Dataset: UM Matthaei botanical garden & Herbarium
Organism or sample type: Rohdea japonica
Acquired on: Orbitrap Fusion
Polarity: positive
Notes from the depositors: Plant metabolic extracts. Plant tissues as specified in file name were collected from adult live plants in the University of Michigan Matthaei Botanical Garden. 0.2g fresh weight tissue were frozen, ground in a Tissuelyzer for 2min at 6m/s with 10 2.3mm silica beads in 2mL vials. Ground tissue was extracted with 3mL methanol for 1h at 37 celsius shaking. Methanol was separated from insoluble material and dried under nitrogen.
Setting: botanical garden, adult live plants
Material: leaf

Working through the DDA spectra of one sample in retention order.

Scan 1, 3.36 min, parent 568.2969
69.034(55) [C4H5O+]
82.871(61)
107.086(44) [C8H11+]
119.086(162) [C9H11+]
133.101(130) [C10H13+]
173.132(193) [C13H17+]
175.148(1000) [C13H19+]
191.144(132) [C13H19O+]
193.160(53)
209.154(312) [C13H21O2+]
273.109(47)
337.677(147)
379.030(59)
Result: Ion C25H46NO13+, likely [M+NH4]+ of C25H42O13; structure open. (p = 0.94)

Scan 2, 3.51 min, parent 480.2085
82.062(22)
85.029(235) [C4H5O2+]
91.040(33)
97.029(56) [C5H5O2+]
121.065(1000) [C8H9O+]
127.039(152) [C6H7O3+]
139.076(283) [C8H11O2+]
145.049(266) [C6H9O4+]
163.060(72) [C6H11O5+]
187.075(53) [C12H11O2+]
200.926(21)
205.086(28)
245.971(22)
247.096(24)
272.955(23)
318.179(23)
318.264(34)
337.683(47)
Result: Ion C20H34NO12+, likely [M+NH4]+ of C20H30O12; structure open. (p = 0.99)

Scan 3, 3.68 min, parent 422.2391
85.029(206) [C4H5O2+]
109.101(311) [C8H13+]
121.101(633) [C9H13+]
123.081(376) [C8H11O+]
137.096(191) [C9H13O+]
147.117(376) [C11H15+]
149.096(289) [C10H13O+]
151.112(195) [C10H15O+]
161.133(958) [C12H17+]
163.111(360) [C11H15O+]
165.128(219) [C11H17O+]
169.122(175) [C10H17O2+]
179.143(482) [C12H19O+]
181.122(315) [C11H17O2+]
189.127(738) [C13H17O+]
207.138(1000) [C13H19O2+]
225.148(943) [C13H21O3+]
243.159(652) [C13H23O4+]
Result: Ion C19H36NO9+, likely [M+NH4]+ of C19H32O9; structure open. (p = 0.96)

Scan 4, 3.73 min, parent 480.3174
85.029(54) [C4H5O2+]
97.029(16)
102.055(10)
127.039(17)
145.049(24)
264.232(11)
282.242(68) [C17H32NO2+]
300.253(518) [C17H34NO3+]
318.264(1000) [C17H36NO4+]
334.036(10)
360.274(32)
444.294(15)
462.307(44) [C23H44NO8+]
480.317(842) [precursor]
Result: Ion C23H46NO9+, likely [M+H]+ of C23H45NO9; structure open. Likely class: Fatty Acyls. (p = 0.89)

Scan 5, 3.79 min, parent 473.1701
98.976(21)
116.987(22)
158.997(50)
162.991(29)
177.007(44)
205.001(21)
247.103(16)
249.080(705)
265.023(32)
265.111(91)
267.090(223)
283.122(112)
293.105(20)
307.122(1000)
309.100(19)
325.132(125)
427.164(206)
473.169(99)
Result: No confident match or formula.

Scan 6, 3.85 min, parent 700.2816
85.029(45) [C4H5O2+]
137.060(432) [C8H9O2+]
143.049(25) [C10H7O+]
145.050(28)
153.055(21) [C8H9O3+]
175.075(1000) [C11H11O2+]
187.075(203) [C12H11O2+]
189.091(76) [C12H13O2+]
205.086(296) [C12H13O3+]
217.086(58) [C13H13O3+]
235.096(332) [C13H15O4+]
270.089(21)
271.096(61) [C16H15O4+]
279.103(16)
291.101(72) [C19H15O3+]
311.127(49) [C19H19O4+]
323.128(96) [C20H19O4+]
341.138(138) [C20H21O5+]
Result: Neutral formula C32H42O16 ([M+NH4]+); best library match Pinoresinol diglucoside, SMILES COc1cc(C2OCC3C(c4ccc(OC5OC(CO)C(O)C(O)C5O)c(OC)c4)OCC23)ccc1OC1OC(CO)C(O)C(O)C1O. Stereochemistry is not determined. Class: Lignan glycosides.

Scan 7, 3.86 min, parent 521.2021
103.055(46) [C8H7+]
105.070(15)
131.049(1000) [C9H7O+]
133.065(27)
137.060(62) [C8H9O2+]
161.060(180) [C10H9O2+]
163.075(469) [C10H11O2+]
175.075(66) [C11H11O2+]
187.076(24)
279.101(11)
291.101(11)
311.128(10)
Result: Composition C26H33O11+; not identified further. (p = 1.00)

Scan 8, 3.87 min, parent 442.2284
55.055(100) [C4H7+]
83.086(446) [C6H11+]
85.029(503) [C4H5O2+]
91.039(34)
97.029(107) [C5H5O2+]
101.096(1000) [C6H13O+]
109.029(33)
111.081(28)
125.096(19)
127.039(217) [C6H7O3+]
141.091(28)
145.050(429) [C6H9O4+]
163.060(126) [C6H11O5+]
169.086(20)
209.117(56) [C12H17O3+]
227.128(38)
245.138(27)
263.149(28)
Result: Ion C18H36NO11+, likely [M+NH4]+ of C18H32O11; structure open. Likely class: Fatty Acyls. (p = 0.99)

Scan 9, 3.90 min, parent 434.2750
95.086(16)
109.101(14)
125.096(123) [C8H13O+]
133.101(14)
147.117(13)
149.096(112) [C10H13O+]
149.132(15)
151.112(24)
153.091(38)
163.148(21)
173.132(12)
191.143(188) [C13H19O+]
209.153(1000) [C13H21O2+]
227.164(182) [C13H23O3+]
Result: Ion C21H40NO8+, likely [M+NH4]+ of C21H36O8; structure open. (p = 0.82)

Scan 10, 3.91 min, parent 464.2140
61.029(31)
69.034(35)
73.029(19)
85.029(782) [C4H5O2+]
91.040(68) [C3H7O3+]
97.029(186) [C5H5O2+]
99.044(26)
105.070(63) [C8H9+]
109.029(55) [C6H5O2+]
127.039(392) [C6H7O3+]
145.049(1000) [C6H9O4+]
163.060(310) [C6H11O5+]
167.070(24)
191.070(24)
192.078(28)
209.081(47) [C11H13O4+]
219.065(46) [C12H11O4+]
285.134(40) [C14H21O6+]
Result: Ion C20H34NO11+, likely [M+NH4]+ of C20H30O11; structure open. Likely class: Organooxygen compounds. (p = 1.00).
Ranked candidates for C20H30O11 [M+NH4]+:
13% OCC1OC(OCC2OC(OCCc3ccccc3)C(O)C(O)C2O)C(O)C(O)C1O
7% Phenethyl sophoroside, OCC1OC(OC2C(OCCc3ccccc3)OC(CO)C(O)C2O)C(O)C(O)C1O
80% none of these

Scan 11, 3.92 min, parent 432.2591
85.065(35)
89.060(13)
95.086(110) [C7H11+]
113.060(98) [C6H9O2+]
119.086(28)
123.081(121) [C8H11O+]
135.117(87) [C10H15+]
147.117(19)
149.096(155) [C10H13O+]
151.076(16)
151.148(44) [C11H19+]
161.133(103) [C12H17+]
163.111(100) [C11H15O+]
165.127(47) [C11H17O+]
179.143(33)
189.128(136) [C13H17O+]
207.138(1000) [C13H19O2+]
225.149(59) [C13H21O3+]
Result: Ion C21H38NO8+, likely [M+NH4]+ of C21H34O8; structure open. (p = 0.95)

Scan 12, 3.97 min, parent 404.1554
59.080(14)
73.061(14)
85.029(18)
145.050(13)
175.039(95) [C10H7O3+]
177.055(46) [C10H9O3+]
180.086(19)
184.905(14)
207.065(1000) [C11H11O4+]
225.076(361) [C11H13O5+]
355.329(15)
363.317(14)
Result: Ion C17H26NO10+, likely [M+NH4]+ of C17H22O10; structure open. Likely class: Organooxygen compounds. (p = 0.99).
Ranked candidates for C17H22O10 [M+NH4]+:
44% Sinapic acid O-glucoside, COc1cc(C=CC(=O)O)cc(OC)c1OC1OC(CO)C(O)C(O)C1O
40% Sinapoylhexoside, COc1cc(C=CC(=O)OC2OC(CO)C(O)C(O)C2O)cc(OC)c1O
16% none of these

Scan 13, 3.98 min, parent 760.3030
167.070(164) [C9H11O3+]
173.060(168) [C11H9O2+]
187.075(19)
190.062(40)
203.071(29) [C12H11O3+]
205.086(1000) [C12H13O3+]
217.086(209) [C13H13O3+]
219.102(37) [C13H15O3+]
223.097(26)
235.096(230) [C13H15O4+]
247.096(64) [C14H15O4+]
265.107(349) [C14H17O5+]
330.110(64)
331.117(35) [C18H19O6+]
351.122(35) [C21H19O5+]
371.148(32) [C21H23O6+]
383.149(95) [C22H23O6+]
401.158(129)
Result: Eleutheroside E, C34H46O18, [M+NH4]+, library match (level 2). SMILES C1(c2cc(OC)c(OC3OC(CO)C(O)C(O)C3O)c(OC)c2)OCC2C(c3cc(OC)c(OC4OC(CO)C(O)C(O)C4O)c(OC)c3)OCC12 Stereochemistry is not determined. Class: Lignans, neolignans and related compounds > Lignan glycosides.

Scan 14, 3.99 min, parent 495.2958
83.050(43) [C5H7O+]
95.086(29)
109.065(27)
111.044(79) [C6H7O2+]
159.101(36)
185.132(28)
263.164(33)
283.168(54)
301.180(121) [C19H25O3+]
315.236(71)
319.190(1000) [C19H27O4+]
331.228(33)
385.240(34)
403.248(38)
441.265(58) [C27H37O5+]
459.274(99) [C27H39O6+]
477.286(243) [C27H41O7+]
495.296(293) [precursor]
Result: Tentative composition C27H43O8+. Likely class: Steroids and steroid derivatives. (p = 0.81)

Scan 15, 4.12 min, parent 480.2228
93.034(48) [C6H5O+]
106.042(13)
121.065(34)
125.060(31)
149.060(139) [C9H9O2+]
151.076(10)
153.091(68) [C9H13O2+]
163.039(12)
167.070(11)
177.055(216) [C10H9O3+]
181.086(205) [C10H13O3+]
191.070(18)
195.065(11)
209.081(1000) [C11H13O4+]
210.089(20)
369.133(10)
Result: Ion C24H34NO9+, likely [M+NH4]+ of C24H30O9; structure open. (p = 0.97)

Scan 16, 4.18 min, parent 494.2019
93.034(40)
149.060(122) [C9H9O2+]
153.091(60) [C9H13O2+]
163.039(40)
167.070(37)
177.055(222) [C10H9O3+]
179.070(43) [C10H11O3+]
180.078(28)
181.086(181) [C10H13O3+]
182.094(44)
191.070(90) [C11H11O3+]
192.078(126) [C11H12O3+•]
195.065(39)
209.081(895) [C11H13O4+]
210.089(182) [C11H14O4+•]
223.060(1000) [C11H11O5+]
296.221(47)
383.112(26)
Result: Ion C24H32NO10+, likely [M+NH4]+ of C24H28O10; structure open. (p = 0.99).
Ranked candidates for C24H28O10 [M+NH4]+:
8% COc1cc(C(=O)C(COC(C)=O)Oc2c(OC)cc(C)cc2OC)cc(OC)c1OC(C)=O
4% COc1cc(C(OC(C)=O)C(C)Oc2c(OC)cc(C=CC(=O)O)cc2OC)cc(OC)c1O (in silico)
88% none of these

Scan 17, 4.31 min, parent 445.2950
83.050(38)
111.044(50) [C6H7O2+]
121.065(27)
123.081(27)
137.096(29)
145.101(27)
147.117(28)
155.086(63) [C12H11+]
159.117(56) [C12H15+]
171.117(27)
173.133(96) [C13H17+]
187.148(53) [C14H19+]
251.179(340) [C19H23+]
269.190(1000) [C19H25O+]
353.246(36)
409.274(36)
427.284(134) [C27H39O4+]
445.295(223) [precursor]
Result: Composition C27H41O5+; not identified further. (p = 0.99)

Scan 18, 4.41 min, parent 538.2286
85.029(34) [C4H5O2+]
137.060(1000) [C8H9O2+]
149.060(58) [C9H9O2+]
161.060(259) [C10H9O2+]
175.075(401) [C11H11O2+]
187.075(95) [C12H11O2+]
193.086(78) [C11H13O3+]
199.076(32) [C13H11O2+]
205.086(76) [C12H13O3+]
217.086(25) [C13H13O3+]
247.075(22) [C17H11O2+]
251.106(66) [C17H15O2+]
279.102(187) [C18H15O3+]
291.101(67) [C19H15O3+]
311.128(503) [C19H19O4+]
323.128(167)
329.138(86) [C19H21O5+]
341.139(130) [C20H21O5+]
Result: Putatively Dehydrodiconiferyl alcohol 4-O-beta-D-glucopyranoside (C26H32O11, [M+NH4]+): COc1cc(C2Oc3c(OC)cc(C=CCO)cc3C2CO)ccc1OC1OC(CO)C(O)C(O)C1O No standard was run, so an isomer is possible.

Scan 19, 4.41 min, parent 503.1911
85.029(55) [C4H5O2+]
137.060(1000) [C8H9O2+]
161.060(222) [C10H9O2+]
175.075(393) [C11H11O2+]
179.070(20)
187.075(142) [C12H11O2+]
199.075(92) [C13H11O2+]
219.080(24)
247.075(40) [C17H11O2+]
251.107(139) [C17H15O2+]
259.075(23)
263.106(32)
279.102(238) [C18H15O3+]
291.101(160) [C19H15O3+]
292.109(33)
295.133(21)
311.128(431) [C19H19O4+]
323.128(234) [C20H19O4+]
Result: Composition C26H31O10+; not identified further. (p = 1.00)

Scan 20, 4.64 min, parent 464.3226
85.029(62) [C4H5O2+]
97.029(15)
127.039(27)
145.050(19)
266.248(20)
284.258(200) [C17H34NO2+]
302.269(1000) [C17H36NO3+]
344.280(24)
446.309(12)
464.322(445) [precursor]
Result: Composition C23H46NO8+; not identified further. (p = 0.97)

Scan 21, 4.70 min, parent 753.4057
85.029(117) [C4H5O2+]
97.029(34)
127.039(37)
145.050(54) [C6H9O4+]
145.101(41) [C11H13+]
161.132(44) [C12H17+]
241.195(34)
251.179(309) [C19H23+]
267.175(59) [C19H23O+]
269.190(412) [C19H25O+]
281.226(33)
287.200(249) [C19H27O2+]
375.268(36)
393.279(116) [C27H37O2+]
411.288(85)
429.299(48) [C27H41O4+]
431.242(47) [C25H35O6+]
449.253(1000) [C25H37O7+]
Result: Composition C39H61O14+; not identified further. Likely class: Steroids and steroid derivatives. (p = 1.00)

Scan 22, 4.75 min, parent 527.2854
85.065(72) [C5H9O+]
113.060(81) [C6H9O2+]
201.127(70) [C14H17O+]
229.122(1000) [C15H17O2+]
267.138(57) [C18H19O2+]
285.148(71) [C18H21O3+]
295.133(75)
303.159(118) [C18H23O4+]
313.143(345)
331.154(568)
349.165(455) [C19H25O6+]
367.175(587) [C19H27O7+]
451.232(237) [C24H35O8+]
455.242(86)
473.253(133) [C27H37O7+]
491.265(72) [C27H39O8+]
509.275(849) [C27H41O9+]
527.286(243) [precursor]
Result: Composition C27H43O10+; not identified further. (p = 0.91)

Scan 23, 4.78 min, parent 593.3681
85.029(115) [C4H5O2+]
95.086(41) [C7H11+]
113.060(92) [C6H9O2+]
123.081(53) [C8H11O+]
127.039(54) [C6H7O3+]
143.086(55) [C11H11+]
145.050(50) [C6H9O4+]
147.117(60) [C11H15+]
165.091(66) [C10H13O2+]
243.211(84) [C18H27+]
253.195(243) [C19H25+]
271.205(509) [C19H27O+]
273.222(67) [C19H29O+]
289.216(1000) [C19H29O2+]
395.294(48) [C27H39O2+]
413.304(49)
431.315(311) [C27H43O4+]
593.370(86) [precursor]
Result: Composition C33H53O9+; not identified further. Likely class: Steroids and steroid derivatives. (p = 1.00)

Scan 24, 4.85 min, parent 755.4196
109.065(37)
145.101(38)
167.107(47) [C10H15O2+]
241.195(51) [C18H25+]
251.179(255) [C19H23+]
253.195(133) [C19H25+]
269.190(432) [C19H25O+]
271.205(261) [C19H27O+]
287.200(280) [C19H27O2+]
289.216(172) [C19H29O2+]
395.295(72) [C27H39O2+]
413.304(73) [C27H41O3+]
431.243(44) [C25H35O6+]
449.253(1000) [C25H37O7+]
450.257(81)
451.264(162)
593.368(367) [C33H53O9+]
755.420(222) [precursor]
Result: Composition C39H63O14+; not identified further. (p = 0.94)

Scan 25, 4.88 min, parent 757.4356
69.071(81) [C5H9+]
85.029(221) [C4H5O2+]
97.029(63) [C5H5O2+]
109.065(97) [C7H9O+]
115.076(144) [C6H11O2+]
127.039(87) [C6H7O3+]
145.050(106) [C6H9O4+]
147.117(108) [C11H15+]
167.107(126) [C10H15O2+]
201.164(74) [C15H21+]
243.211(128) [C18H27+]
253.195(504) [C19H25+]
271.206(1000) [C19H27O+]
283.242(110) [C21H31+]
289.216(656) [C19H29O2+]
397.310(63) [C27H41O2+]
451.268(230) [C25H39O7+]
595.384(310) [C33H55O9+]
Result: Ion C39H65O14+, likely [M+H]+ of C39H64O14; structure open. Likely class: Steroids and steroid derivatives. (p = 0.95)

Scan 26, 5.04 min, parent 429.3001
85.065(44) [C5H9O+]
113.060(72) [C6H9O2+]
121.065(114) [C8H9O+]
145.101(33)
149.133(31)
155.085(81) [C12H11+]
159.117(33)
171.117(30)
173.096(47) [C12H13O+]
173.132(126) [C13H17+]
187.148(53) [C14H19+]
251.179(393) [C19H23+]
269.190(1000) [C19H25O+]
287.200(172) [C19H27O2+]
353.247(89) [C24H33O2+]
393.278(47) [C27H37O2+]
411.289(263) [C27H39O3+]
429.300(253) [precursor]
Result: Composition C27H41O4+; not identified further. Likely class: Steroids and steroid derivatives. (p = 1.00)

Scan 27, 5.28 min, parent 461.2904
85.065(153) [C5H9O+]
95.086(81) [C7H11+]
113.096(345) [C7H13O+]
141.091(73) [C8H13O2+]
151.112(61) [C10H15O+]
163.112(749) [C11H15O+]
177.127(71) [C12H17O+]
181.123(230) [C11H17O2+]
239.179(56)
267.174(68) [C19H23O+]
285.185(114) [C19H25O2+]
301.179(81)
303.196(126) [C19H27O3+]
319.190(1000) [C19H27O4+]
415.285(77) [C26H39O4+]
425.269(79) [C27H37O4+]
443.279(688) [C27H39O5+]
461.289(419) [precursor]
Result: Composition C27H41O6+; not identified further. (p = 0.98)

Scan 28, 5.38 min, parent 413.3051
67.055(43) [C5H7+]
85.065(44) [C5H9O+]
95.050(75) [C6H7O+]
107.086(37)
109.102(44) [C8H13+]
113.060(203) [C6H9O2+]
121.101(58) [C9H13+]
145.101(34)
147.117(76) [C11H15+]
157.101(79) [C12H13+]
159.117(53) [C12H15+]
171.117(35)
197.133(34)
253.195(548) [C19H25+]
271.206(995) [C19H27O+]
283.242(41) [C21H31+]
395.294(136) [C27H39O2+]
413.305(1000) [precursor]
Result: Composition C27H41O3+; not identified further. (p = 0.99)

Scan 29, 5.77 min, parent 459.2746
69.071(720) [C5H9+]
97.065(424) [C6H9O+]
99.081(186) [C6H11O+]
115.076(462) [C6H11O2+]
125.096(200) [C8H13O+]
131.086(182) [C10H11+]
145.101(158) [C11H13+]
181.123(201) [C11H17O2+]
227.179(163) [C17H23+]
267.175(200) [C19H23O+]
297.148(449) [C19H21O3+]
309.186(170) [C21H25O2+]
315.159(1000) [C19H23O4+]
319.190(933) [C19H27O4+]
327.194(166)
423.252(309) [C27H35O4+]
441.262(679)
459.273(911) [precursor]
Result: Composition C27H39O6+; not identified further. (p = 1.00)
